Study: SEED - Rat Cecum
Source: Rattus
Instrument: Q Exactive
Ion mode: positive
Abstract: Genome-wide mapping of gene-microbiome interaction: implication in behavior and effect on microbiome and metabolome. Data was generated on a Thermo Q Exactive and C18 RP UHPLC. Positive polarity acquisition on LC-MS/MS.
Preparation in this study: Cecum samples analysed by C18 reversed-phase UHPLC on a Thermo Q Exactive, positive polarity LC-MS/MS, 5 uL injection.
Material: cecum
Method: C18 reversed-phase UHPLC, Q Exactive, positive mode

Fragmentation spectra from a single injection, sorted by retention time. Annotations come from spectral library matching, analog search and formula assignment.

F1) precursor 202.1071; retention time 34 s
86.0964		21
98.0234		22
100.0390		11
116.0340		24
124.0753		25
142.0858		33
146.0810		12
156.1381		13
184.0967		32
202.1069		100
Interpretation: Composition C9H16NO4+; not identified further. Estimated probability 1.00.
Peaks: m/z 202.1069 precursor; m/z 184.0967 C9H14NO3+ loss of H2O; m/z 146.0810 C6H12NO3+ loss of C3H4O; m/z 142.0858 C7H12NO2+ loss of C2H4O2; m/z 124.0753 C7H10NO+ loss of C2H6O3; m/z 116.0340 C4H6NO3+ loss of C5H10O; m/z 100.0390 C4H6NO2+; m/z 98.0234 C4H4NO2+; m/z 86.0964 C5H12N+

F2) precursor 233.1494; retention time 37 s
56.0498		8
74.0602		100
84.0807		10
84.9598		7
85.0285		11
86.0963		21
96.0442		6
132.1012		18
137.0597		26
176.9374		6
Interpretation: Ion C10H21N2O4+, likely [M+H]+ of C10H20N2O4; structure open. Likely class: Carboxylic acids and derivatives. Estimated probability 0.97.
Peaks: m/z 137.0597 C8H9O2+ loss of C2H12N2O2; m/z 132.1012 C6H14NO2+; m/z 96.0442 C5H6NO+; m/z 86.0963 C5H12N+; m/z 85.0285 C4H5O2+; m/z 84.0807 C5H10N+; m/z 74.0602 C3H8NO+; m/z 56.0498 C3H6N+

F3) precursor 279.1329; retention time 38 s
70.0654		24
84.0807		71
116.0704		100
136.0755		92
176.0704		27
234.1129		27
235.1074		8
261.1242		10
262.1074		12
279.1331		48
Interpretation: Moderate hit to tyrosyl-proline, C1CCC(C(=O)O)N1C(=O)C(N)Cc1ccc(O)cc1; C14H18N2O4 as [M+H]+. The formula is firmer than the structure.
Peaks: m/z 279.1331 precursor; m/z 262.1074 C14H16NO4+ loss of NH3; m/z 234.1129 C13H16NO3+ loss of CH3NO; m/z 176.0704 C10H10NO2+; m/z 136.0755 C8H10NO+; m/z 116.0704 C5H10NO2+; m/z 84.0807 C5H10N+; m/z 70.0654 C4H8N+

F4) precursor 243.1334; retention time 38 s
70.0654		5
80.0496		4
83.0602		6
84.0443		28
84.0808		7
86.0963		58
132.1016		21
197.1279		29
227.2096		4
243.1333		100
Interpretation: Composition C11H19N2O4+; not identified further. Likely class: Carboxylic acids and derivatives. Estimated probability 1.00.
Peaks: m/z 243.1333 precursor; m/z 197.1279 C10H17N2O2+ loss of CH2O2; m/z 132.1016 C6H14NO2+; m/z 86.0963 C5H12N+; m/z 84.0808 C5H10N+; m/z 84.0443 C4H6NO+; m/z 83.0602 C4H7N2+; m/z 80.0496 C5H6N+; m/z 70.0654 C4H8N+

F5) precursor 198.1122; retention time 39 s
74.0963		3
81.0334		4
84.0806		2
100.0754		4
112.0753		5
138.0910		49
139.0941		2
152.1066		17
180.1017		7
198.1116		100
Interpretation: Composition C10H16NO3+; not identified further. Estimated probability 1.00.
Peaks: m/z 198.1116 precursor; m/z 180.1017 C10H14NO2+ loss of H2O; m/z 152.1066 C9H14NO+ loss of CH2O2; m/z 138.0910 C8H12NO+ loss of C2H4O2; m/z 112.0753 C6H10NO+ loss of C4H6O2; m/z 100.0754 C5H10NO+ loss of C5H6O2; m/z 81.0334 C5H5O+; m/z 74.0963 C4H12N+

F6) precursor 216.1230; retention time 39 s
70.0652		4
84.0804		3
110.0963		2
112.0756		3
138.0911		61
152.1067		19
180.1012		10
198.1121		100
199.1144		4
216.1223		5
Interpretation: Ion C10H18NO4+, likely [M+H]+ of C10H17NO4; structure open. Estimated probability 0.89.
Candidates for C10H17NO4 [M+H]+, with the chance of each: 2-(cyclopentylamino)pentanedioic acid, O=C(O)CCC(NC1CCCC1)C(=O)O, p=19%; other, p=81%
Peaks: m/z 216.1223 precursor; m/z 198.1121 C10H16NO3+ loss of H2O; m/z 180.1012 C10H14NO2+ loss of 2 H2O; m/z 152.1067 C9H14NO+ loss of CH2O2 + H2O; m/z 138.0911 C8H12NO+ loss of C2H6O3

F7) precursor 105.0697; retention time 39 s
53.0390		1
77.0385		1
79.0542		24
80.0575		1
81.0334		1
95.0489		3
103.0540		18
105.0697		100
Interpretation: Composition C8H9+; not identified further. Estimated probability 1.00.
Peaks: m/z 105.0697 precursor; m/z 79.0542 C6H7+ loss of C2H2; m/z 53.0390 C4H5+ loss of C4H4

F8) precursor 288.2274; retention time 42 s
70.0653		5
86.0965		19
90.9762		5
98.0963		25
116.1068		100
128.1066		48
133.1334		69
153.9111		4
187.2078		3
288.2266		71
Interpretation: Ion C14H30N3O3+, likely [M+H]+ of C14H29N3O3; structure open. Likely class: Carboxylic acids and derivatives. Estimated probability 0.95.
Peaks: m/z 288.2266 precursor; m/z 133.1334 C6H17N2O+; m/z 128.1066 C7H14NO+; m/z 116.1068 C6H14NO+; m/z 98.0963 C6H12N+; m/z 86.0965 C5H12N+; m/z 70.0653 C4H8N+

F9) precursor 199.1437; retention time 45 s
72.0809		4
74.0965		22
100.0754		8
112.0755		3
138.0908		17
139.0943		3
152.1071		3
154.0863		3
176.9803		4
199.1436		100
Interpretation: Composition C10H19N2O2+; not identified further. Estimated probability 0.99.
Candidates for C10H15NO2 [M+NH4]+, with the chance of each: Etilefrine, CCNCC(O)c1cccc(O)c1, p=23%; other, p=77%
Peaks: m/z 199.1436 precursor; m/z 154.0863 C8H12NO2+ loss of C2H7N; m/z 152.1071 C9H14NO+ loss of CH5NO; m/z 138.0908 C8H12NO+ loss of C2H7NO; m/z 112.0755 C6H10NO+ loss of C4H9NO; m/z 100.0754 C5H10NO+ loss of C5H9NO; m/z 74.0965 C4H12N+; m/z 72.0809 C4H10N+

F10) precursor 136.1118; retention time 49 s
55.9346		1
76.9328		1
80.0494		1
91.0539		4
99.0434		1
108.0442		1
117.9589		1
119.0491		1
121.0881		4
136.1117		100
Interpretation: Composition C9H14N+; not identified further. Estimated probability 1.00.
Peaks: m/z 136.1117 precursor; m/z 121.0881 C8H11N+•; m/z 91.0539 C7H7+ loss of C2H7N; m/z 80.0494 C5H6N+ loss of C4H8

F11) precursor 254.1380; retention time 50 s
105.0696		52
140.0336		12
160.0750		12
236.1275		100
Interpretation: Ion C13H20NO4+, likely [M+H]+ of C13H19NO4; structure open. Likely class: Benzene and substituted derivatives. Estimated probability 0.96.
Peaks: m/z 236.1275 C13H18NO3+ loss of H2O; m/z 160.0750 C10H10NO+ loss of C3H10O3; m/z 140.0336 C6H6NO3+; m/z 105.0696 C8H9+

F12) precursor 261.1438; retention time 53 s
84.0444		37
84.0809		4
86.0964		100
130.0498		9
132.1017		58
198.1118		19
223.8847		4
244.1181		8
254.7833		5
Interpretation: C11H20N2O5, seen as [M+H]+. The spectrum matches gamma-Glutamylleucine, CC(C)CC(N=C(O)CCC(N)C(=O)O)C(=O)O (MSI level 2). No standard was run, so an isomer is possible.
Peaks: m/z 244.1181 C11H18NO5+ loss of NH3; m/z 198.1118 C10H16NO3+ loss of CH5NO2; m/z 132.1017 C6H14NO2+; m/z 130.0498 C5H8NO3+; m/z 86.0964 C5H12N+; m/z 84.0444 C4H6NO+

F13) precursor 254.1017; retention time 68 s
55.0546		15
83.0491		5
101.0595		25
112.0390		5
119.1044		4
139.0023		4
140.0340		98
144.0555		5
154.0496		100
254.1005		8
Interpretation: Composition C12H16NO5+; not identified further. Likely class: Pyridines and derivatives. Estimated probability 0.99.
Peaks: m/z 254.1005 precursor; m/z 154.0496 C7H8NO3+; m/z 140.0340 C6H6NO3+; m/z 112.0390 C5H6NO2+; m/z 101.0595 C5H9O2+; m/z 83.0491 C5H7O+; m/z 55.0546 C4H7+

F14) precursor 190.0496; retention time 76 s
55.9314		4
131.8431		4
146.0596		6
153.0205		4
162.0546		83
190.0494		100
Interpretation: Ion C10H8NO3+, likely [M+H]+ of C10H7NO3; structure open. Estimated probability 0.97.
Candidates for C10H7NO3 [M+H]+, with the chance of each: Kynurenic acid, O=C(O)c1cc(=O)c2ccccc2[nH]1, p=34%; 1-oxo-1,2-dihydroisoquinoline-3-carboxylic acid, O=C(O)c1cc2ccccc2c(O)n1, p=10%; oxepino[4,5-b]pyridine-3-carboxylic acid, O=C(O)c1cnc2c(c1)C=COC=C2, p=4%; other, p=52%
Peaks: m/z 190.0494 precursor; m/z 162.0546 C9H8NO2+ loss of CO; m/z 146.0596 C9H8NO+ loss of CO2

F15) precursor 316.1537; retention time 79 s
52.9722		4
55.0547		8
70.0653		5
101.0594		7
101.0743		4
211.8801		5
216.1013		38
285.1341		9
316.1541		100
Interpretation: Composition C18H22NO4+; not identified further. Estimated probability 0.98.
Peaks: m/z 316.1541 precursor; m/z 216.1013 C13H14NO2+; m/z 101.0594 C5H9O2+; m/z 70.0653 C4H8N+; m/z 55.0547 C4H7+

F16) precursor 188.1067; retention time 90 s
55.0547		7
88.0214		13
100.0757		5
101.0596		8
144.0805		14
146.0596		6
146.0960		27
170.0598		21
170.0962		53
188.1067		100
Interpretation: Composition C12H14NO+; not identified further. Estimated probability 1.00.
Peaks: m/z 188.1067 precursor; m/z 170.0962 C12H12N+ loss of H2O; m/z 146.0960 C10H12N+ loss of C2H2O; m/z 146.0596 C9H8NO+ loss of C3H6; m/z 144.0805 C10H10N+ loss of C2H4O; m/z 100.0757 C5H10NO+ loss of C7H4; m/z 55.0547 C4H7+

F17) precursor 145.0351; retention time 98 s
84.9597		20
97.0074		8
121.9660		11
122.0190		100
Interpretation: No confident match or formula.

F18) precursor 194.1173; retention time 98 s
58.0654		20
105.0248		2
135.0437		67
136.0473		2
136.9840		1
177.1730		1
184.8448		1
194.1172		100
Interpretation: Composition C11H16NO2+; not identified further. Estimated probability 1.00.
Candidates for C11H16NO2 [M]+, with the chance of each: (4-carboxyphenyl)methyl-trimethylazanium, C[N+](C)(C)Cc1ccc(C(=O)O)cc1, p=30%; other, p=70%
Peaks: m/z 194.1172 precursor; m/z 135.0437 C8H7O2+ loss of C3H9N; m/z 58.0654 C3H8N+

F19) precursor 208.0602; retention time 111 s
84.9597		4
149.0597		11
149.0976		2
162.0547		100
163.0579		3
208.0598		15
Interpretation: Ion C10H10NO4+, likely [M+H]+ of C10H9NO4; structure open. Estimated probability 0.92.
Peaks: m/z 208.0598 precursor; m/z 162.0547 C9H8NO2+ loss of CH2O2; m/z 149.0597 C9H9O2+ loss of CHNO2

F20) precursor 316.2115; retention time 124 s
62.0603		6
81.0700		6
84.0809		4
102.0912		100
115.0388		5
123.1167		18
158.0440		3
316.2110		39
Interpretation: Ion C16H30NO5+, likely [M+H]+ of C16H29NO5; structure open. Estimated probability 0.90.
Candidates for C16H29NO5 [M+H]+, with the chance of each: COC(=O)CCC(=O)OCCN1C(C)(C)CC(O)CC1(C)C, p=11%; CC1(C)CC(OC(=O)CCCC(=O)O)CC(C)(C)N1CCO (in silico), p=3%; COC(=O)CCC(=O)OC1CC(C)(C)N(CCO)C(C)(C)C1 (in silico), p=3%; other, p=83%
Peaks: m/z 316.2110 precursor; m/z 123.1167 C9H15+; m/z 115.0388 C5H7O3+; m/z 102.0912 C5H12NO+; m/z 84.0809 C5H10N+; m/z 81.0700 C6H9+; m/z 62.0603 C2H8NO+

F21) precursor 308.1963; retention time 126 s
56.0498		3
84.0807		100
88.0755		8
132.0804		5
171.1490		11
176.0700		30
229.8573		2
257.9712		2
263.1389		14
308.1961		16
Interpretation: Composition C16H26N3O3+; not identified further. Estimated probability 0.98.
Peaks: m/z 308.1961 precursor; m/z 263.1389 C14H19N2O3+ loss of C2H7N; m/z 176.0700 C10H10NO2+; m/z 171.1490 C9H19N2O+; m/z 132.0804 C9H10N+; m/z 88.0755 C4H10NO+; m/z 84.0807 C5H10N+

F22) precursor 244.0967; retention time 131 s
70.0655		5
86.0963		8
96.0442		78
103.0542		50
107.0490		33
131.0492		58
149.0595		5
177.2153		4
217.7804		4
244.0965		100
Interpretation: Composition C14H14NO3+; not identified further. Likely class: Phenylpropanoic acids. Estimated probability 0.94.
Candidates for C14H14NO3 [M]+, with the chance of each: 2-(3-hydroxypyridin-1-ium-1-yl)-3-phenylpropanoate, O=C(O)C(Cc1ccccc1)[n+]1cccc(O)c1, p=30%; other, p=70%
Peaks: m/z 244.0965 precursor; m/z 149.0595 C9H9O2+ loss of C5H5NO; m/z 131.0492 C9H7O+; m/z 107.0490 C7H7O+; m/z 103.0542 C8H7+; m/z 96.0442 C5H6NO+; m/z 70.0655 C4H8N+

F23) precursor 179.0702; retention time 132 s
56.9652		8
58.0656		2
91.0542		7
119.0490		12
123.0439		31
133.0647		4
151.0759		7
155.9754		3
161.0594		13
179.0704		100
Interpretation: Ion C10H11O3+, likely [M+H]+ of C10H10O3; structure open. Estimated probability 0.92.
Candidates for C10H10O3 [M+H]+, with the chance of each: 5,6-dihydroxy-2-methyl-2,3-dihydroinden-1-one, CC1Cc2cc(O)c(O)cc2C1=O, p=17%; 3-(3,4-dihydroxyphenyl)-2-methylprop-2-enal, CC(C=O)=Cc1ccc(O)c(O)c1, p=4%; 6,7-dihydroxy-3,4-dihydro-2H-naphthalen-1-one, O=C1CCCc2cc(O)c(O)cc21, p=3%; other, p=76%
Peaks: m/z 179.0704 precursor; m/z 161.0594 C10H9O2+ loss of H2O; m/z 151.0759 C9H11O2+ loss of CO; m/z 133.0647 C9H9O+ loss of CH2O2; m/z 123.0439 C7H7O2+ loss of C3H4O; m/z 119.0490 C8H7O+ loss of C2H4O2; m/z 91.0542 C7H7+ loss of C3H4O3

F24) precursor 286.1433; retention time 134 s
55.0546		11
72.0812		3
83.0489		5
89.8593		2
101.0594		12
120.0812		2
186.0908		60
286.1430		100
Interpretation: Composition C17H20NO3+; not identified further. Estimated probability 1.00.
Peaks: m/z 286.1430 precursor; m/z 186.0908 C12H12NO+; m/z 101.0594 C5H9O2+; m/z 83.0489 C5H7O+; m/z 72.0812 C4H10N+; m/z 55.0546 C4H7+

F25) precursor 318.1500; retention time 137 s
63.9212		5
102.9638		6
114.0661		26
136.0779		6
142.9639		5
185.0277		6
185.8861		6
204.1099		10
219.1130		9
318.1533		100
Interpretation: Not annotated.

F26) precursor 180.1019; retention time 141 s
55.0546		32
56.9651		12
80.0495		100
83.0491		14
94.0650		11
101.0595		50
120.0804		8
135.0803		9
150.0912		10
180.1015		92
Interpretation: Composition C10H14NO2+; not identified further. Estimated probability 1.00.
Candidates for C10H14NO2 [M]+, with the chance of each: carboxybutylpyridinium, O=C(O)CCCC[n+]1ccccc1, p=29%; other, p=71%
Peaks: m/z 180.1015 precursor; m/z 150.0912 C9H12NO+ loss of CH2O; m/z 135.0803 C9H11O+ loss of CH3NO; m/z 120.0804 C8H10N+ loss of C2H4O2; m/z 101.0595 C5H9O2+ loss of C5H5N; m/z 94.0650 C6H8N+ loss of C4H6O2; m/z 83.0491 C5H7O+ loss of C5H7NO; m/z 80.0495 C5H6N+; m/z 55.0546 C4H7+

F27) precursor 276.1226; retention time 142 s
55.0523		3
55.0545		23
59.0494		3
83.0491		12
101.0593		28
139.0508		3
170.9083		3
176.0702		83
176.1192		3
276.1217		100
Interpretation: Composition C15H18NO4+; not identified further. Estimated probability 0.99.
Peaks: m/z 276.1217 precursor; m/z 176.0702 C10H10NO2+; m/z 101.0593 C5H9O2+; m/z 83.0491 C5H7O+; m/z 55.0545 C4H7+

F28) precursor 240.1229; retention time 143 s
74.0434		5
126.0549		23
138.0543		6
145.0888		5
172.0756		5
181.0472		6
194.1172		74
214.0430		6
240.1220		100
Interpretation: Ion C12H18NO4+, likely [M+H]+ of C12H17NO4; structure open. Likely class: Carboxylic acids and derivatives. Estimated probability 0.96.
Candidates for C12H17NO4 [M+H]+, with the chance of each: Cc1c(O)c(=O)ccn1C(CC(C)C)C(=O)O, p=14%; Cc1cc(O)cc(=O)n1C(CC(C)C)C(=O)O, p=10%; CCC(C)C(C(=O)O)n1ccc(=O)c(O)c1C, p=4%; other, p=72%
Peaks: m/z 240.1220 precursor; m/z 194.1172 C11H16NO2+ loss of CH2O2; m/z 172.0756 C11H10NO+ loss of CH8O3; m/z 138.0543 C7H8NO2+; m/z 126.0549 C6H8NO2+

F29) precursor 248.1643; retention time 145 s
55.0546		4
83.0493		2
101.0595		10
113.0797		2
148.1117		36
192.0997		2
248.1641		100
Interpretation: Composition C15H22NO2+; not identified further. Estimated probability 1.00.
Peaks: m/z 248.1641 precursor; m/z 148.1117 C10H14N+; m/z 101.0595 C5H9O2+; m/z 83.0493 C5H7O+; m/z 55.0546 C4H7+

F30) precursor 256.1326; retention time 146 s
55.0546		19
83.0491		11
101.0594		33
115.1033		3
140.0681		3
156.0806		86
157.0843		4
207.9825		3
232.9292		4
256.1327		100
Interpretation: Ion C16H18NO2+, likely [M]+ of C16H18NO2; structure open. Estimated probability 0.95.
Candidates for C16H18NO2 [M]+, with the chance of each: O=C(O)CCCC[n+]1ccc(-c2ccccc2)cc1 (in silico), p=18%; O=C(O)CCCC[n+]1cccc(-c2ccccc2)c1 (in silico), p=3%; other, p=79%
Peaks: m/z 256.1327 precursor; m/z 156.0806 C11H10N+; m/z 101.0594 C5H9O2+; m/z 83.0491 C5H7O+; m/z 55.0546 C4H7+

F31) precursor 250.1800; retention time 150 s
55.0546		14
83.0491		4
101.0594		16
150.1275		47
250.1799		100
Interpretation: Composition C15H24NO2+; not identified further. Estimated probability 1.00.
Peaks: m/z 250.1799 precursor; m/z 150.1275 C10H16N+; m/z 101.0594 C5H9O2+; m/z 83.0491 C5H7O+; m/z 55.0546 C4H7+

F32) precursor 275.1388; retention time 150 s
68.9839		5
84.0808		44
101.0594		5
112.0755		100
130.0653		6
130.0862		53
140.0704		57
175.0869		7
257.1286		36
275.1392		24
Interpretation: Ion C15H19N2O3+, likely [M+H]+ of C15H18N2O3; structure open. Estimated probability 0.96.
Candidates for C15H18N2O3 [M+H]+, with the chance of each: O=C(O)CCCCNCC(=O)c1c[nH]c2ccccc12 (in silico), p=10%; other, p=90%
Peaks: m/z 275.1392 precursor; m/z 257.1286 C15H17N2O2+ loss of H2O; m/z 175.0869 C10H11N2O+; m/z 140.0704 C7H10NO2+; m/z 130.0862 C6H12NO2+; m/z 130.0653 C9H8N+; m/z 112.0755 C6H10NO+; m/z 101.0594 C5H9O2+; m/z 84.0808 C5H10N+

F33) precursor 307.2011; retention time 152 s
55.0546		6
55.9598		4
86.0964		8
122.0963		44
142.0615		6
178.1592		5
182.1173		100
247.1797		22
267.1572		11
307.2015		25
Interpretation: Ion C17H27N2O3+, likely [M+H]+ of C17H26N2O3; structure open. Estimated probability 0.77.
Peaks: m/z 307.2015 precursor; m/z 247.1797 C15H23N2O+ loss of C2H4O2; m/z 182.1173 C10H16NO2+; m/z 178.1592 C12H20N+; m/z 122.0963 C8H12N+; m/z 86.0964 C5H12N+; m/z 55.0546 C4H7+

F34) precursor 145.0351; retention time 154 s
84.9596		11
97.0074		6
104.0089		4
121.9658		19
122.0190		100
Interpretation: No annotation.

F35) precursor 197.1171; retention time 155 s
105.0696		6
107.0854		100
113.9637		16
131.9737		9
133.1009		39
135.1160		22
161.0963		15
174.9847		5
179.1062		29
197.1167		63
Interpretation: Level 3: C11H16O3 | [M+H]+ | Loliolide or isomer | CC1(C)CC(O)CC2(C)OC(=O)C=C12.
Peaks: m/z 197.1167 precursor; m/z 179.1062 C11H15O2+ loss of H2O; m/z 161.0963 C11H13O+ loss of 2 H2O; m/z 135.1160 C10H15+ loss of CH2O3; m/z 133.1009 C10H13+ loss of CH2O2 + H2O; m/z 107.0854 C8H11+ loss of C3H6O3; m/z 105.0696 C8H9+ loss of C3H8O3

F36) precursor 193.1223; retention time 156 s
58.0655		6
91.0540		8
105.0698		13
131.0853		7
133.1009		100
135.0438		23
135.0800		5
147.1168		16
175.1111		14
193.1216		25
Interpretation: Composition C12H17O2+; not identified further. Estimated probability 1.00.
Peaks: m/z 193.1216 precursor; m/z 175.1111 C12H15O+ loss of H2O; m/z 147.1168 C11H15+ loss of CH2O2; m/z 135.0800 C9H11O+ loss of C3H6O; m/z 135.0438 C8H7O2+ loss of C4H10; m/z 133.1009 C10H13+ loss of C2H4O2; m/z 131.0853 C10H11+ loss of C2H6O2; m/z 105.0698 C8H9+ loss of C4H8O2; m/z 91.0540 C7H7+

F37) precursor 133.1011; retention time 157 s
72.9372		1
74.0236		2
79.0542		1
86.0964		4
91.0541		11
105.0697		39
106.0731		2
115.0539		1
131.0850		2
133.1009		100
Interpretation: Composition C10H13+; not identified further. Estimated probability 1.00.
Peaks: m/z 133.1009 precursor; m/z 105.0697 C8H9+ loss of C2H4; m/z 91.0541 C7H7+ loss of C3H6

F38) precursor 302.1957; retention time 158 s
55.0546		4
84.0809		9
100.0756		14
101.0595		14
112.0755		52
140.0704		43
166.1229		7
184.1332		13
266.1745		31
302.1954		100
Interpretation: Ion C15H28NO5+, likely [M+H]+ of C15H27NO5; structure open. Likely class: Fatty Acyls. Estimated probability 0.93.
Peaks: m/z 302.1954 precursor; m/z 266.1745 C15H24NO3+ loss of 2 H2O; m/z 184.1332 C10H18NO2+; m/z 166.1229 C10H16NO+; m/z 140.0704 C7H10NO2+; m/z 112.0755 C6H10NO+; m/z 101.0595 C5H9O2+; m/z 100.0756 C5H10NO+; m/z 84.0809 C5H10N+; m/z 55.0546 C4H7+
